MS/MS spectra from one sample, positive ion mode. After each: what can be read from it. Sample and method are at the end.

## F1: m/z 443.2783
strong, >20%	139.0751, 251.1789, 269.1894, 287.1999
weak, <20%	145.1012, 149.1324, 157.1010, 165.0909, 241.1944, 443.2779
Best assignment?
Composition C27H39O5+; not identified further. It comes off at 5.2 min.
Peak formulas, by exact mass: 443.2779 = C27H39O5+ (precursor) | 287.1999 = C19H27O2+ | 269.1894 = C19H25O+ | 251.1789 = C19H23+ | 241.1944 = C18H25+ | 165.0909 = C10H13O2+ | 157.1010 = C12H13+ | 149.1324 = C11H17+ | 145.1012 = C11H13+ | 139.0751 = C8H11O2+

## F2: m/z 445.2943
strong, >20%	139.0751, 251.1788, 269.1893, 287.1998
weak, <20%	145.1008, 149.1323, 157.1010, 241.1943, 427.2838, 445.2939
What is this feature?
Composition C27H41O5+; not identified further. Class: Steroids and steroid derivatives. It comes off at 5.2 min.
Peak formulas, by exact mass: 445.2939 = C27H41O5+ (precursor) | 427.2838 = C27H39O4+ (H2O lost) | 287.1998 = C19H27O2+ | 269.1893 = C19H25O+ | 251.1788 = C19H23+ | 241.1943 = C18H25+ | 157.1010 = C12H13+ | 149.1323 = C11H17+ | 145.1008 = C11H13+ | 139.0751 = C8H11O2+

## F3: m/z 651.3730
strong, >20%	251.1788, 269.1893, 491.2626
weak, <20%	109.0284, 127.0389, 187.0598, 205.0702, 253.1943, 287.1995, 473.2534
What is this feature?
C35H55O11+; most likely C35H54O11 as [M+H]+. No structure assigned. Class: Steroids and steroid derivatives. It comes off at 5.2 min.
Peak formulas, by exact mass: 491.2626 = C27H39O8+ | 473.2534 = C27H37O7+ | 287.1995 = C19H27O2+ | 269.1893 = C19H25O+ | 253.1943 = C19H25+ | 251.1788 = C19H23+ | 205.0702 = C8H13O6+ | 187.0598 = C8H11O5+ | 109.0284 = C6H5O2+

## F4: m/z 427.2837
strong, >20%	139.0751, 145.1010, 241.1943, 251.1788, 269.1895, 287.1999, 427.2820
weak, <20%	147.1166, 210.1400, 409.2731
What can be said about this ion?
Composition C27H39O4+; not identified further. Class: Steroids and steroid derivatives. It comes off at 5.2 min.
Peak formulas, by exact mass: 427.2820 = C27H39O4+ (precursor) | 409.2731 = C27H37O3+ (H2O lost) | 287.1999 = C19H27O2+ | 269.1895 = C19H25O+ | 251.1788 = C19H23+ | 241.1943 = C18H25+ | 210.1400 = C16H18+• | 147.1166 = C11H15+ | 145.1010 = C11H13+ | 139.0751 = C8H11O2+

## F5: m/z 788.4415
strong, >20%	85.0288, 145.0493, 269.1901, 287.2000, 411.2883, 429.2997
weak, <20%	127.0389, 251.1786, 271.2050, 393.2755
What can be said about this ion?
C39H66NO15+; most likely C39H62O15 as [M+NH4]+. No structure assigned. Class: Steroids and steroid derivatives. It comes off at 5.2 min.
Peak formulas, by exact mass: 429.2997 = C27H41O4+ | 411.2883 = C27H39O3+ | 287.2000 = C19H27O2+ | 271.2050 = C19H27O+ | 269.1901 = C19H25O+ | 251.1786 = C19H23+ | 145.0493 = C6H9O4+ | 85.0288 = C4H5O2+

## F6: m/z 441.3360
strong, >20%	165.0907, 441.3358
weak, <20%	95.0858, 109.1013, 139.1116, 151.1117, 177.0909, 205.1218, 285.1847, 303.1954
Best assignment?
Composition C29H45O3+; not identified further. Class: Prenol lipids. It comes off at 5.3 min.
Peak formulas, by exact mass: 441.3358 = C29H45O3+ (precursor) | 303.1954 = C19H27O3+ | 205.1218 = C13H17O2+ | 177.0909 = C11H13O2+ | 165.0907 = C10H13O2+ | 139.1116 = C9H15O+ | 109.1013 = C8H13+ | 95.0858 = C7H11+

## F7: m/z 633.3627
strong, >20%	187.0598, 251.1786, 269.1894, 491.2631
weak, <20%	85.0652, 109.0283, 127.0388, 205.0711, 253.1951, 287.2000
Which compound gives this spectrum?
C35H53O10+; most likely C35H52O10 as [M+H]+. No structure assigned. Class: Steroids and steroid derivatives. It comes off at 5.3 min.
Peak formulas, by exact mass: 491.2631 = C27H39O8+ | 287.2000 = C19H27O2+ | 269.1894 = C19H25O+ | 253.1951 = C19H25+ | 251.1786 = C19H23+ | 205.0711 = C8H13O6+ | 187.0598 = C8H11O5+ | 109.0283 = C6H5O2+ | 85.0652 = C5H9O+

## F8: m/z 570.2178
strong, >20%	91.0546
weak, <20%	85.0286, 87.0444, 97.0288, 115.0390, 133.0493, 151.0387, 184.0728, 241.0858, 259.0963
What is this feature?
C26H36NO13+; most likely C26H32O13 as [M+NH4]+. No structure assigned. Class: Benzene and substituted derivatives. It comes off at 5.3 min.
Peak formulas, by exact mass: 259.0963 = C15H15O4+ | 241.0858 = C15H13O3+ | 151.0387 = C8H7O3+ | 133.0493 = C5H9O4+ | 115.0390 = C5H7O3+ | 97.0288 = C5H5O2+ | 91.0546 = C7H7+ | 87.0444 = C4H7O2+

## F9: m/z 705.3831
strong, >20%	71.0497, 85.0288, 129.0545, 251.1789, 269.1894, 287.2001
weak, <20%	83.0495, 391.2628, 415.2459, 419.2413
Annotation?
C38H57O12+; most likely C38H56O12 as [M+H]+. No structure assigned. It comes off at 5.4 min.
Peak formulas, by exact mass: 419.2413 = C24H35O6+ | 391.2628 = C27H35O2+ | 287.2001 = C19H27O2+ | 269.1894 = C19H25O+ | 251.1789 = C19H23+ | 129.0545 = C6H9O3+ | 85.0288 = C4H5O2+ | 83.0495 = C5H7O+ | 71.0497 = C4H7O+

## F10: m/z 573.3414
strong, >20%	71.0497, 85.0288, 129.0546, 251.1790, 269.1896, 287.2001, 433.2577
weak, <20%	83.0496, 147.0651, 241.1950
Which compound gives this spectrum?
C33H49O8+; most likely C33H48O8 as [M+H]+. No structure assigned. Class: Steroids and steroid derivatives. It comes off at 5.4 min.
Peak formulas, by exact mass: 433.2577 = C25H37O6+ | 287.2001 = C19H27O2+ | 269.1896 = C19H25O+ | 251.1790 = C19H23+ | 241.1950 = C18H25+ | 147.0651 = C6H11O4+ | 129.0546 = C6H9O3+ | 85.0288 = C4H5O2+ | 83.0496 = C5H7O+ | 71.0497 = C4H7O+

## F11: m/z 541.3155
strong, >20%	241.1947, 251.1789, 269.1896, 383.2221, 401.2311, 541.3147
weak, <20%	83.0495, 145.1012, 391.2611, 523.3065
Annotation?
Tentative composition C32H45O7+. It comes off at 5.4 min.
Peak formulas, by exact mass: 541.3147 = C32H45O7+ (precursor) | 523.3065 = C32H43O6+ (H2O lost) | 401.2311 = C24H33O5+ | 383.2221 = C24H31O4+ | 269.1896 = C19H25O+ | 251.1789 = C19H23+ | 241.1947 = C18H25+ | 145.1012 = C11H13+ | 83.0495 = C5H7O+

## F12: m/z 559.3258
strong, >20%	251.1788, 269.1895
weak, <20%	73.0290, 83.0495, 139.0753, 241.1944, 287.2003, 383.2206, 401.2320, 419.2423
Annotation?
Composition C32H47O8+; not identified further. Class: Steroids and steroid derivatives. It comes off at 5.4 min.
Peak formulas, by exact mass: 419.2423 = C24H35O6+ | 401.2320 = C24H33O5+ | 383.2206 = C24H31O4+ | 287.2003 = C19H27O2+ | 269.1895 = C19H25O+ | 251.1788 = C19H23+ | 241.1944 = C18H25+ | 139.0753 = C8H11O2+ | 83.0495 = C5H7O+ | 73.0290 = C3H5O2+

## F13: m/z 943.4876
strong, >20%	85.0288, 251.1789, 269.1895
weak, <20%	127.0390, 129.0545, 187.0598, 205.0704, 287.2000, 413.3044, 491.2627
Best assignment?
C47H75O19+; most likely C47H74O19 as [M+H]+. No structure assigned. It comes off at 5.4 min.
Peak formulas, by exact mass: 491.2627 = C27H39O8+ | 413.3044 = C27H41O3+ | 287.2000 = C19H27O2+ | 269.1895 = C19H25O+ | 251.1789 = C19H23+ | 205.0704 = C8H13O6+ | 187.0598 = C8H11O5+ | 129.0545 = C6H9O3+ | 85.0288 = C4H5O2+

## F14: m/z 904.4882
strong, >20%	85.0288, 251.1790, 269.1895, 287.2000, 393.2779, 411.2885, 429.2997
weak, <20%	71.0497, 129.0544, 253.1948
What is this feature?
C44H74NO18+; most likely C44H70O18 as [M+NH4]+. No structure assigned. It comes off at 5.4 min.
Peak formulas, by exact mass: 429.2997 = C27H41O4+ | 411.2885 = C27H39O3+ | 393.2779 = C27H37O2+ | 287.2000 = C19H27O2+ | 269.1895 = C19H25O+ | 253.1948 = C19H25+ | 251.1790 = C19H23+ | 129.0544 = C6H9O3+ | 85.0288 = C4H5O2+ | 71.0497 = C4H7O+

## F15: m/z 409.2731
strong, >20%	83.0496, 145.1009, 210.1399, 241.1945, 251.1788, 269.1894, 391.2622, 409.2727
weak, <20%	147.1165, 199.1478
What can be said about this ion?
Composition C27H37O3+; not identified further. It comes off at 5.4 min.
Peak formulas, by exact mass: 409.2727 = C27H37O3+ (precursor) | 391.2622 = C27H35O2+ (H2O lost) | 269.1894 = C19H25O+ | 251.1788 = C19H23+ | 241.1945 = C18H25+ | 210.1399 = C16H18+• | 199.1478 = C15H19+ | 147.1165 = C11H15+ | 145.1009 = C11H13+ | 83.0496 = C5H7O+

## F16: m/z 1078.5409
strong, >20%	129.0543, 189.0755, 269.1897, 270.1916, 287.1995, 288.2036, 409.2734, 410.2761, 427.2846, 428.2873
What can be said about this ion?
Composition C51H84NO23+; not identified further. It comes off at 5.5 min.
Peak formulas, by exact mass: 427.2846 = C27H39O4+ | 410.2761 = C19H40NO8+ | 409.2734 = C27H37O3+ | 287.1995 = C19H27O2+ | 269.1897 = C19H25O+ | 189.0755 = C8H13O5+ | 129.0543 = C6H9O3+

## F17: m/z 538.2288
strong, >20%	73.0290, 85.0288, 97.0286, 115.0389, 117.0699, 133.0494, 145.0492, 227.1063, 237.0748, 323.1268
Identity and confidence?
C26H36NO11+; most likely C26H32O11 as [M+NH4]+. No structure assigned. It comes off at 5.6 min.
Peak formulas, by exact mass: 237.0748 = C12H13O5+ | 227.1063 = C15H15O2+ | 145.0492 = C6H9O4+ | 133.0494 = C5H9O4+ | 117.0699 = C9H9+ | 115.0389 = C5H7O3+ | 97.0286 = C5H5O2+ | 85.0288 = C4H5O2+ | 73.0290 = C3H5O2+

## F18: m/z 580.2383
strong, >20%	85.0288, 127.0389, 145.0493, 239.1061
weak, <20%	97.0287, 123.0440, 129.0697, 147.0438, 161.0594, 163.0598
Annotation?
C28H38NO12+; most likely C28H34O12 as [M+NH4]+. No structure assigned. It comes off at 5.6 min.
Peak formulas, by exact mass: 239.1061 = C16H15O2+ | 163.0598 = C6H11O5+ | 161.0594 = C10H9O2+ | 147.0438 = C9H7O2+ | 145.0493 = C6H9O4+ | 129.0697 = C10H9+ | 123.0440 = C7H7O2+ | 97.0287 = C5H5O2+ | 85.0288 = C4H5O2+

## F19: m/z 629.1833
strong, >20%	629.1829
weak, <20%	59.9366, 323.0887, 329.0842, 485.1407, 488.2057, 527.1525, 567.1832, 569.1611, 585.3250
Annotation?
C29H34NaO14+; most likely C29H34O14 as [M+Na]+. No structure assigned. Class: Flavonoids. It comes off at 5.6 min.
Candidates for C29H34O14 [M+Na]+, with the chance of each: 0.12 Cc1c(O)c2c(c(C)c1OC1OC(COC(=O)CC(C)(O)CC(=O)O)C(O)C(O)C1O)OC(c1ccc(O)cc1)CC2=O (in silico) | 0.88 something else
Peak formulas, by exact mass: 629.1829 = C29H34NaO14+ (precursor) | 569.1611 = C27H30NaO12+ (C2H4O2 lost) | 567.1832 = C28H32NaO11+ (CH2O3 lost) | 485.1407 = C23H26NaO10+ | 329.0842 = C12H18NaO9+ | 323.0887 = C17H16NaO5+

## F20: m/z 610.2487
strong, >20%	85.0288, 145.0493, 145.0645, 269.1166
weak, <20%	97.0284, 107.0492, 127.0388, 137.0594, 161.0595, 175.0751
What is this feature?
C29H40NO13+; most likely C29H36O13 as [M+NH4]+. No structure assigned. It comes off at 5.6 min.
Peak formulas, by exact mass: 269.1166 = C17H17O3+ | 175.0751 = C11H11O2+ | 161.0595 = C10H9O2+ | 145.0645 = C10H9O+ | 145.0493 = C6H9O4+ | 137.0594 = C8H9O2+ | 107.0492 = C7H7O+ | 97.0284 = C5H5O2+ | 85.0288 = C4H5O2+

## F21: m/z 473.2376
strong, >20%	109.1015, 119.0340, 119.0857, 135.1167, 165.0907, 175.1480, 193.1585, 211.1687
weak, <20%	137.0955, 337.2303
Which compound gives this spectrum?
Composition C23H37O10+; not identified further. Class: Fatty Acyls. It comes off at 5.7 min.
Peak formulas, by exact mass: 211.1687 = C13H23O2+ | 193.1585 = C13H21O+ | 175.1480 = C13H19+ | 165.0907 = C10H13O2+ | 137.0955 = C9H13O+ | 135.1167 = C10H15+ | 119.0857 = C9H11+ | 119.0340 = C4H7O4+ | 109.1015 = C8H13+

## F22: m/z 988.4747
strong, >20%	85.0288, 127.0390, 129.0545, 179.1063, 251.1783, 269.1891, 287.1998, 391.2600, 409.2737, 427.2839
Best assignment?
C47H74NO21+; most likely C47H70O21 as [M+NH4]+. No structure assigned. Class: Steroids and steroid derivatives. It comes off at 5.7 min.
Peak formulas, by exact mass: 427.2839 = C27H39O4+ | 409.2737 = C27H37O3+ | 287.1998 = C19H27O2+ | 269.1891 = C19H25O+ | 251.1783 = C19H23+ | 179.1063 = C11H15O2+ | 129.0545 = C6H9O3+ | 85.0288 = C4H5O2+

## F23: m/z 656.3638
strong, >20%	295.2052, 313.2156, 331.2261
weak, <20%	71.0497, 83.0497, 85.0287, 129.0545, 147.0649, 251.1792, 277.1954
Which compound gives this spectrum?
C33H54NO12+; most likely C33H50O12 as [M+NH4]+. No structure assigned. Class: Steroids and steroid derivatives. It comes off at 5.8 min.
Peak formulas, by exact mass: 331.2261 = C21H31O3+ | 313.2156 = C21H29O2+ | 295.2052 = C21H27O+ | 277.1954 = C21H25+ | 147.0649 = C6H11O4+ | 129.0545 = C6H9O3+ | 85.0287 = C4H5O2+ | 71.0497 = C4H7O+

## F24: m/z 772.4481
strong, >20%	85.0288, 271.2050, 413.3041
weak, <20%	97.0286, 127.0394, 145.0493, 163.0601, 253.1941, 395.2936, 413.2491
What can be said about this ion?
C39H66NO14+; most likely C39H62O14 as [M+NH4]+. No structure assigned. Class: Steroids and steroid derivatives. It comes off at 5.8 min.
Candidates for C39H62O14 [M+NH4]+, with the chance of each: 0.10 C=C1CCC2(OC1)OC1CC3C4CCC5CC(OC6OC(CO)C(O)C(O)C6OC6OC(CO)C(O)C(O)C6O)CCC5(C)C4CC(O)C3(C)C1C2C | 0.90 something else
Peak formulas, by exact mass: 413.3041 = C27H41O3+ | 395.2936 = C27H39O2+ | 271.2050 = C19H27O+ | 253.1941 = C19H25+ | 163.0601 = C6H11O5+ | 145.0493 = C6H9O4+ | 97.0286 = C5H5O2+ | 85.0288 = C4H5O2+

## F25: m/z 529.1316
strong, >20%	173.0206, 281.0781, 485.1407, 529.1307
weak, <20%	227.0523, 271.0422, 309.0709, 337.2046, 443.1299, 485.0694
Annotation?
C24H26NaO12+; most likely C24H26O12 as [M+Na]+. No structure assigned. It comes off at 5.9 min.
Peak formulas, by exact mass: 529.1307 = C24H26NaO12+ (precursor) | 485.1407 = C23H26NaO10+ (CO2 lost) | 485.0694 = C21H18NaO12+ (C3H8 lost) | 443.1299 = C21H24NaO9+ (C3H2O3 lost) | 281.0781 = C15H14NaO4+ | 271.0422 = C9H12NaO8+ | 227.0523 = C8H12NaO6+ | 173.0206 = C8H6NaO3+

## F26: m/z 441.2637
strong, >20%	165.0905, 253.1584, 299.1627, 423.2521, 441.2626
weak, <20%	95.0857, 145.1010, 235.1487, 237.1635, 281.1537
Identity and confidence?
Composition C27H37O5+; not identified further. It comes off at 6.0 min.
Peak formulas, by exact mass: 441.2626 = C27H37O5+ (precursor) | 423.2521 = C27H35O4+ (H2O lost) | 299.1627 = C19H23O3+ | 281.1537 = C19H21O2+ | 253.1584 = C18H21O+ | 237.1635 = C18H21+ | 235.1487 = C18H19+ | 165.0905 = C10H13O2+ | 145.1010 = C11H13+ | 95.0857 = C7H11+

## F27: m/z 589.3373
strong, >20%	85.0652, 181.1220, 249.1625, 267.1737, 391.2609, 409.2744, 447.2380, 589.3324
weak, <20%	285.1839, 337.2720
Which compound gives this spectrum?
Composition C33H49O9+; not identified further. Class: Steroids and steroid derivatives. It comes off at 6.0 min.
Peak formulas, by exact mass: 589.3324 = C33H49O9+ (precursor) | 447.2380 = C25H35O7+ | 409.2744 = C27H37O3+ | 285.1839 = C19H25O2+ | 267.1737 = C19H23O+ | 181.1220 = C11H17O2+ | 85.0652 = C5H9O+

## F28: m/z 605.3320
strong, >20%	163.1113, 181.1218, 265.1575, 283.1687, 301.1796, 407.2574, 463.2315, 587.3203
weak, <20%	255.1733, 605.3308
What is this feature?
Composition C33H49O10+; not identified further. Class: Steroids and steroid derivatives. It comes off at 6.1 min.
Peak formulas, by exact mass: 605.3308 = C33H49O10+ (precursor) | 587.3203 = C33H47O9+ (H2O lost) | 463.2315 = C25H35O8+ | 407.2574 = C27H35O3+ | 301.1796 = C19H25O3+ | 283.1687 = C19H23O2+ | 265.1575 = C19H21O+ | 255.1733 = C18H23O+ | 181.1218 = C11H17O2+ | 163.1113 = C11H15O+

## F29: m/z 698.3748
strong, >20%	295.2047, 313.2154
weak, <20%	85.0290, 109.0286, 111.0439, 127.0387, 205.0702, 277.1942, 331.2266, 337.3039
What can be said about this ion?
C35H56NO13+; most likely C35H52O13 as [M+NH4]+. No structure assigned. Class: Steroids and steroid derivatives. It comes off at 6.2 min.
Peak formulas, by exact mass: 331.2266 = C21H31O3+ | 313.2154 = C21H29O2+ | 295.2047 = C21H27O+ | 277.1942 = C21H25+ | 205.0702 = C8H13O6+ | 111.0439 = C6H7O2+ | 109.0286 = C6H5O2+ | 85.0290 = C4H5O2+

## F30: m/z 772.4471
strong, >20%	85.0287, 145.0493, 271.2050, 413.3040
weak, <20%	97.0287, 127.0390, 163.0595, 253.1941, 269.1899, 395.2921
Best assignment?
C39H66NO14+; most likely C39H62O14 as [M+NH4]+. No structure assigned. Class: Steroids and steroid derivatives. It comes off at 6.2 min.
Candidates for C39H62O14 [M+NH4]+, with the chance of each: 0.10 C=C1CCC2(OC1)OC1CC3C4CCC5CC(OC6OC(CO)C(O)C(O)C6OC6OC(CO)C(O)C(O)C6O)CCC5(C)C4CC(O)C3(C)C1C2C | 0.90 something else
Peak formulas, by exact mass: 413.3040 = C27H41O3+ | 271.2050 = C19H27O+ | 253.1941 = C19H25+ | 163.0595 = C6H11O5+ | 145.0493 = C6H9O4+ | 97.0287 = C5H5O2+ | 85.0287 = C4H5O2+

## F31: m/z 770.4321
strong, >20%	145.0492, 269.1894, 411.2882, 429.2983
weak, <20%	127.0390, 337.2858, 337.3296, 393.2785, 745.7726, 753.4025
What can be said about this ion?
C39H64NO14+; most likely C39H60O14 as [M+NH4]+. No structure assigned. Class: Steroids and steroid derivatives. It comes off at 6.2 min.
Peak formulas, by exact mass: 753.4025 = C39H61O14+ (NH3 lost) | 429.2983 = C27H41O4+ | 411.2882 = C27H39O3+ | 393.2785 = C27H37O2+ | 269.1894 = C19H25O+ | 145.0492 = C6H9O4+

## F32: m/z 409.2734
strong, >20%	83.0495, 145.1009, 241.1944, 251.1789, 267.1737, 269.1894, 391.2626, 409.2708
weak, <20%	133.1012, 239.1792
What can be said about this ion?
Composition C27H37O3+; not identified further. It comes off at 6.2 min.
Peak formulas, by exact mass: 409.2708 = C27H37O3+ (precursor) | 391.2626 = C27H35O2+ (H2O lost) | 269.1894 = C19H25O+ | 267.1737 = C19H23O+ | 251.1789 = C19H23+ | 241.1944 = C18H25+ | 239.1792 = C18H23+ | 145.1009 = C11H13+ | 133.1012 = C10H13+ | 83.0495 = C5H7O+

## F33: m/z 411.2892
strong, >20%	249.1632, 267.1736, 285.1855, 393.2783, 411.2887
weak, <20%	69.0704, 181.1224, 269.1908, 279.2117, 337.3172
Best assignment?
Composition C27H39O3+; not identified further. Class: Steroids and steroid derivatives. Possibly formed in the source. Co-elutes with F31, which gives this ion as a fragment: possibly formed in the source. It comes off at 6.3 min.
Peak formulas, by exact mass: 411.2887 = C27H39O3+ (precursor) | 393.2783 = C27H37O2+ (H2O lost) | 285.1855 = C19H25O2+ | 269.1908 = C19H25O+ | 267.1736 = C19H23O+ | 249.1632 = C19H21+ | 181.1224 = C11H17O2+ | 69.0704 = C5H9+

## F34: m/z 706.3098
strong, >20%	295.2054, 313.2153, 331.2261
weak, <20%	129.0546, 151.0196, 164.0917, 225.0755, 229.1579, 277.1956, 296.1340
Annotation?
C32H52NO14S+; most likely C32H48O14S as [M+NH4]+. No structure assigned. Class: Steroids and steroid derivatives. It comes off at 6.3 min.
Candidates for C32H48O14S [M+NH4]+, with the chance of each: 0.21 CC(=O)C1=CCC2C3CC=C4CC(OS(=O)(=O)O)CC(OC5OCC(O)C(O)C5OC5OC(C)C(O)C(O)C5O)C4(C)C3CCC12C (in silico) | 0.79 something else
Peak formulas, by exact mass: 331.2261 = C21H31O3+ | 313.2153 = C21H29O2+ | 296.1340 = C11H22NO8+ | 295.2054 = C21H27O+ | 277.1956 = C21H25+ | 229.1579 = C16H21O+ | 164.0917 = C6H14NO4+

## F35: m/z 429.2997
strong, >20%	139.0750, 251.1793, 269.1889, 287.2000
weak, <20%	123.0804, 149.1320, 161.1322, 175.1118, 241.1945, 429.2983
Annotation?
C27H41O4+; most likely C27H40O4 as [M+H]+. No structure assigned. It comes off at 7.3 min.
Candidates for C27H40O4 [M+H]+, with the chance of each: 0.36 Neoruscogenin, C=C1CCC2(OC1)OC1CC3C4CC=C5CC(O)CC(O)C5(C)C4CCC3(C)C1C2C | 0.64 something else
Peak formulas, by exact mass: 429.2983 = C27H41O4+ (precursor) | 287.2000 = C19H27O2+ | 269.1889 = C19H25O+ | 251.1793 = C19H23+ | 241.1945 = C18H25+ | 175.1118 = C12H15O+ | 161.1322 = C12H17+ | 149.1320 = C11H17+ | 139.0750 = C8H11O2+ | 123.0804 = C8H11O+

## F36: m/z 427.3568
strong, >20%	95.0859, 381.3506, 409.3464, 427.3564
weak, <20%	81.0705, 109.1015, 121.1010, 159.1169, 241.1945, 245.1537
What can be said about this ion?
Composition C29H47O2+; not identified further. It comes off at 7.3 min.
Peak formulas, by exact mass: 427.3564 = C29H47O2+ (precursor) | 409.3464 = C29H45O+ (H2O lost) | 381.3506 = C28H45+ (CH2O2 lost) | 245.1537 = C16H21O2+ | 241.1945 = C18H25+ | 159.1169 = C12H15+ | 121.1010 = C9H13+ | 109.1015 = C8H13+ | 95.0859 = C7H11+ | 81.0705 = C6H9+

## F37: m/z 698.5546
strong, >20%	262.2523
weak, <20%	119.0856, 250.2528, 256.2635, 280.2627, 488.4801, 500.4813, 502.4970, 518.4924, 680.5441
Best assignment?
C40H76NO8+; most likely C40H75NO8 as [M+H]+. No structure assigned. It comes off at 7.7 min.
Peak formulas, by exact mass: 518.4924 = C34H64NO2+ | 500.4813 = C34H62NO+ | 280.2627 = C18H34NO+ | 262.2523 = C18H32N+ | 250.2528 = C17H32N+ | 119.0856 = C9H11+

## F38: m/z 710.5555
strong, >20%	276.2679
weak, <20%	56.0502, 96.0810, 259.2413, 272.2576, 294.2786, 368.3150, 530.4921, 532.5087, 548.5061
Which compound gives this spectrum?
Composition C41H76NO8+; not identified further. Class: Sphingolipids. It comes off at 7.7 min.
Peak formulas, by exact mass: 532.5087 = C35H66NO2+ | 530.4921 = C35H64NO2+ | 368.3150 = C22H42NO3+ | 294.2786 = C19H36NO+ | 276.2679 = C19H34N+ | 272.2576 = C16H34NO2+ | 259.2413 = C19H31+ | 96.0810 = C6H10N+ | 56.0502 = C3H6N+

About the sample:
Sample origin: Ruscus aculeatus
Instrument: Orbitrap Fusion
Study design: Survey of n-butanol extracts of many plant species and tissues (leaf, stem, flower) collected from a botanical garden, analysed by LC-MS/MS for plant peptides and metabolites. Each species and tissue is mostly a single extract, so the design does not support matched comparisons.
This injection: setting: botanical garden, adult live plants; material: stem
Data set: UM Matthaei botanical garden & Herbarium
Keywords: Plant peptides
MassIVE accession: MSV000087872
